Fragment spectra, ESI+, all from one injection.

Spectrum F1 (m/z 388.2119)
69.070 ; intensité 19 | 84.081 ; intensité 92 = C5H10N+ | 86.097 ; intensité 406 = C5H12N+ | 98.097 ; intensité 42 = C6H12N+ | 112.076 ; intensité 73 = C6H10NO+ | 135.044 ; intensité 369 = C8H7O2+ | 163.075 ; intensité 30 | 222.185 ; intensité 48 = C14H24NO+ | 344.222 ; intensité 999 = C21H30NO3+ (loss of CO2) | 345.226 ; intensité 65
What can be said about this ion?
C22H30NO5+; most likely C22H29NO5 as [M+H]+. No structure assigned. Class: Benzodioxoles. Observed at 5.7 min.

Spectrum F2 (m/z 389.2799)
71.086 ; intensité 69 = C5H11+ | 84.081 ; intensité 137 = C5H10N+ | 86.097 ; intensité 545 = C5H12N+ | 98.096 ; intensité 70 = C6H12N+ | 112.076 ; intensité 106 = C6H10NO+ | 135.044 ; intensité 458 = C8H7O2+ | 149.024 ; intensité 424 = C8H5O3+ | 222.185 ; intensité 61 = C14H24NO+ | 344.222 ; intensité 999 = C21H30NO3+ (loss of C2H7N) | 345.225 ; intensité 270
Best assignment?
C23H37N2O3+; most likely C23H33NO3 as [M+NH4]+. No structure assigned. Observed at 5.7 min.
Candidates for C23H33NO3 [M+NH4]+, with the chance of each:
  11-(1,3-benzodioxol-5-yl)-1-piperidin-1-ylundec-10-en-1-one, O=C(CCCCCCCCC=Cc1ccc2c(c1)OCO2)N1CCCCC1 (in silico) 21%
  other 79%

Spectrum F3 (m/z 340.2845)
90.977 ; intensité 485 | 95.049 ; intensité 134 = C6H7O+ | 95.086 ; intensité 145 = C7H11+ | 109.101 ; intensité 139 = C8H13+ | 112.076 ; intensité 296 | 161.060 ; intensité 130 | 161.133 ; intensité 165 = C12H17+ | 179.131 ; intensité 157 = C11H17NO+• | 277.216 ; intensité 999 = C18H29O2+ (loss of C2H9NO) | 278.220 ; intensité 277
Which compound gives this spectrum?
Ion formula C20H38NO3+; adduct and structure open. Observed at 5.7 min.

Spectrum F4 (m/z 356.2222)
57.070 ; intensité 125 = C4H9+ | 74.097 ; intensité 175 = C4H12N+ | 131.049 ; intensité 95 = C9H7O+ | 133.101 ; intensité 115 = C10H13+ | 135.044 ; intensité 999 = C8H7O2+ | 135.117 ; intensité 231 = C10H15+ | 136.048 ; intensité 80 | 161.060 ; intensité 74 = C10H9O2+ | 255.138 ; intensité 118 = C17H19O2+ | 356.222 ; intensité 121 = C22H30NO3+ (precursor)
Annotation?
Ion formula C22H30NO3+; adduct and structure open. Observed at 5.7 min.

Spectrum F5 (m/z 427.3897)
57.070 ; intensité 131 = C4H9+ | 71.086 ; intensité 95 = C5H11+ | 85.101 ; intensité 63 = C6H13+ | 89.060 ; intensité 127 | 91.891 ; intensité 48 | 115.037 ; intensité 64 | 133.086 ; intensité 88 | 149.096 ; intensité 347 = C10H13O+ | 324.326 ; intensité 999 = C21H42NO+ | 325.330 ; intensité 239
Annotation?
Ion formula C25H51N2O3+; adduct and structure open. Class: Carboxylic acids and derivatives. Observed at 5.8 min.
Candidates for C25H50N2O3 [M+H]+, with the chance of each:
  carboxymethyl-dimethyl-[3-(octadecanoylamino)propyl]azanium, CCCCCCCCCCCCCCCCCC(=O)NCCC[N+](C)(C)CC(=O)[O-] 43%
  other 57%

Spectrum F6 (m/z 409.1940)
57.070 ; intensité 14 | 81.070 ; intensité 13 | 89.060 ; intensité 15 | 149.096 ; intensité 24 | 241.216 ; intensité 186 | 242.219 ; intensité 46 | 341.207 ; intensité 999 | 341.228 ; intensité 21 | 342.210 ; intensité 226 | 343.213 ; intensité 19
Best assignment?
No annotation. Observed at 5.8 min.

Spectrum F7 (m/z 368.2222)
69.070 ; intensité 157 = C5H9+ | 86.097 ; intensité 506 = C5H12N+ | 112.076 ; intensité 440 = C6H10NO+ | 133.102 ; intensité 145 = C10H13+ | 135.044 ; intensité 999 = C8H7O2+ | 135.117 ; intensité 90 | 161.060 ; intensité 83 = C10H9O2+ | 177.055 ; intensité 111 | 255.138 ; intensité 119 = C17H19O2+ | 368.222 ; intensité 264 = C23H30NO3+ (precursor)
Identity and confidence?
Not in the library, but it fragments like Pipernonaline (O=C(C=CCCCCC=Cc1ccc2c(c1)OCO2)N1CCCCC1) offset by +26.0157 = +C2H2. Formula C23H29NO3, [M+H]+. Treat the relationship as a lead only. Observed at 5.9 min.

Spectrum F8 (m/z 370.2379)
84.081 ; intensité 114 = C5H10N+ | 86.097 ; intensité 724 = C5H12N+ | 98.096 ; intensité 322 = C6H12N+ | 112.076 ; intensité 200 = C6H10NO+ | 131.050 ; intensité 96 = C9H7O+ | 135.044 ; intensité 812 = C8H7O2+ | 161.060 ; intensité 174 = C10H9O2+ | 177.055 ; intensité 205 = C10H9O3+ | 285.149 ; intensité 125 = C18H21O3+ (loss of C5H11N) | 370.238 ; intensité 999 = C23H32NO3+ (precursor)
What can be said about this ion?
C23H32NO3+; most likely C23H31NO3 as [M+H]+. No structure assigned. Observed at 6.1 min.
Candidates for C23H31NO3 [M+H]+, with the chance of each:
  O=C(C=CCCCCCCC=Cc1ccc2c(c1)OCO2)N1CCCCC1 47%
  other 53%

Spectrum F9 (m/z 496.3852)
57.070 ; intensité 309 = C4H9+ | 59.050 ; intensité 211 = C3H7O+ | 71.086 ; intensité 273 = C5H11+ | 85.101 ; intensité 284 = C6H13+ | 87.044 ; intensité 287 = C4H7O2+ | 89.060 ; intensité 387 = C4H9O2+ | 103.039 ; intensité 999 = C4H7O3+ | 103.076 ; intensité 169 = C5H11O2+ | 133.086 ; intensité 239 = C6H13O3+ | 155.011 ; intensité 176
Which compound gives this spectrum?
C25H54NO8+; most likely C25H50O8 as [M+NH4]+. No structure assigned. Observed at 6.1 min.
Candidates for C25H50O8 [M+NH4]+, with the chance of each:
  CCCCCCCCCCCCCOCCOCCOCCOCCOCCOCC(=O)O 9%
  CCCCCCCCCCCCCOC(=O)COCCOCCOCCOCCOCCO (in silico) 3%
  other 88%

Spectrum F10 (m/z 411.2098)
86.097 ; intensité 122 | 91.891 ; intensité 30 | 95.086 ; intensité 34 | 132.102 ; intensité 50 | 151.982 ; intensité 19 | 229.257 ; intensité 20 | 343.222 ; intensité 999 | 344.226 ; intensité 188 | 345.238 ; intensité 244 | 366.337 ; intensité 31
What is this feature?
Unknown. Observed at 6.1 min.

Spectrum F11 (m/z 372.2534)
69.070 ; intensité 69 = C5H9+ | 84.081 ; intensité 288 = C5H10N+ | 86.097 ; intensité 976 = C5H12N+ | 90.977 ; intensité 276 | 98.097 ; intensité 235 = C6H12N+ | 112.076 ; intensité 153 = C6H10NO+ | 135.044 ; intensité 999 = C8H7O2+ | 136.048 ; intensité 58 | 250.217 ; intensité 63 = C16H28NO+ | 372.253 ; intensité 998 = C23H34NO3+ (precursor)
What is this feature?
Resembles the [M+H]+ spectrum of Piperolein B (O=C(CCCCCCC=Cc1ccc2c(c1)OCO2)N1CCCCC1, m/z 344.2220); the precursor differs by +C2H4. Likely C23H33NO3, observed as [M+H]+. The scaffold is a hypothesis. Observed at 6.2 min.

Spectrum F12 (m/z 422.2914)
57.070 ; intensité 159 = C4H9+ | 71.086 ; intensité 157 = C5H11+ | 82.945 ; intensité 217 | 89.060 ; intensité 108 | 90.977 ; intensité 280 | 109.101 ; intensité 475 = C8H13+ | 112.076 ; intensité 109 | 127.112 ; intensité 999 = C8H15O+ | 149.024 ; intensité 409 = C8H5O3+ | 180.990 ; intensité 198
Best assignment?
Ion formula C24H40NO5+; adduct and structure open. Observed at 6.5 min.
Candidates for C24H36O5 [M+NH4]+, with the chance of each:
  CCCCC(CC)COC(=O)c1ccccc1C(=O)OCC(CC)CCC(C)=O (in silico) 11%
  other 89%

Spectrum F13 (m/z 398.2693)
84.081 ; intensité 288 = C5H10N+ | 86.097 ; intensité 711 = C5H12N+ | 98.097 ; intensité 431 = C6H12N+ | 112.076 ; intensité 141 = C6H10NO+ | 131.049 ; intensité 54 = C9H7O+ | 135.044 ; intensité 791 = C8H7O2+ | 136.048 ; intensité 58 | 161.060 ; intensité 105 = C10H9O2+ | 313.180 ; intensité 86 = C20H25O3+ (loss of C5H11N) | 398.269 ; intensité 999 = C25H36NO3+ (precursor)
Annotation?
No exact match. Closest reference: Piperolein B, O=C(CCCCCCC=Cc1ccc2c(c1)OCO2)N1CCCCC1 ([M+H]+ 344.2220), shifted by +54.0470 (+C4H6). That gives C25H35NO3 ([M+H]+). The formula is firmer than the structure. Observed at 6.6 min.

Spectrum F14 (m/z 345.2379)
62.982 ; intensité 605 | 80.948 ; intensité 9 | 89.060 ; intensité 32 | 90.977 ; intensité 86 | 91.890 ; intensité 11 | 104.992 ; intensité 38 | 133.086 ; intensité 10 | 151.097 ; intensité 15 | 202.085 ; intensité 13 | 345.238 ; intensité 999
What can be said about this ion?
No confident match or formula. Observed at 6.7 min.

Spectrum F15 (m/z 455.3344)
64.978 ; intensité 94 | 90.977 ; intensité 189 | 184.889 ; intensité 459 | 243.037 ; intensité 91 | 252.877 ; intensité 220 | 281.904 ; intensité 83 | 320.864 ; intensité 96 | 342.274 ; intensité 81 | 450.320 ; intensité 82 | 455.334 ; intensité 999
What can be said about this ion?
Unassigned. Observed at 6.9 min.

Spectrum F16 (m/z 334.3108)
55.055 ; intensité 45 = C4H7+ | 57.070 ; intensité 130 = C4H9+ | 67.055 ; intensité 105 = C5H7+ | 69.070 ; intensité 59 = C5H9+ | 81.034 ; intensité 44 = C5H5O+ | 81.070 ; intensité 120 = C6H9+ | 83.086 ; intensité 56 = C6H11+ | 95.086 ; intensité 117 = C7H11+ | 109.101 ; intensité 52 = C8H13+ | 334.311 ; intensité 999 = C22H40NO+ (precursor)
Best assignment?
Ion formula C22H40NO+; adduct and structure open. Class: Fatty Acyls. Observed at 7.0 min.

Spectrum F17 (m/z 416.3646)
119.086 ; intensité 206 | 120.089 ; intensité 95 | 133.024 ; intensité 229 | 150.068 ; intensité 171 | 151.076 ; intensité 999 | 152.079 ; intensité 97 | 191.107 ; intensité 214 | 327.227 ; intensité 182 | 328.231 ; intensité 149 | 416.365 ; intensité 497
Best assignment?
No annotation. Observed at 7.1 min.

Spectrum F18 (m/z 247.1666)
80.948 ; intensité 36 | 95.060 ; intensité 38 | 107.967 ; intensité 105 | 124.087 ; intensité 999 = C6H10N3+ | 125.091 ; intensité 72 | 137.082 ; intensité 36 | 161.082 ; intensité 104 = C8H9N4+ (loss of C4H10N2) | 167.994 ; intensité 40 | 179.093 ; intensité 64 | 189.113 ; intensité 42 = C10H13N4+ (loss of C2H6N2)
What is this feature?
Ion formula C12H19N6+; adduct and structure open. Observed at 7.3 min.

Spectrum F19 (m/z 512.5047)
88.076 ; intensité 146 = C4H10NO+ | 90.977 ; intensité 502 | 102.091 ; intensité 115 = C5H12NO+ | 158.964 ; intensité 197 | 226.952 ; intensité 113 | 256.264 ; intensité 999 = C16H34NO+ | 257.267 ; intensité 220 | 283.263 ; intensité 905 = C18H35O2+ | 284.267 ; intensité 184 | 512.504 ; intensité 446 = C32H66NO3+ (precursor)
Best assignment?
Ion formula C32H66NO3+; adduct and structure open. Observed at 8.3 min.

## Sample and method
Species: Homo sapiens
Acquired on: Q Exactive
Study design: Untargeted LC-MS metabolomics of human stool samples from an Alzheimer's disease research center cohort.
Run details: material: stool
Title: U19 Stanford ADRC Samples
Accession: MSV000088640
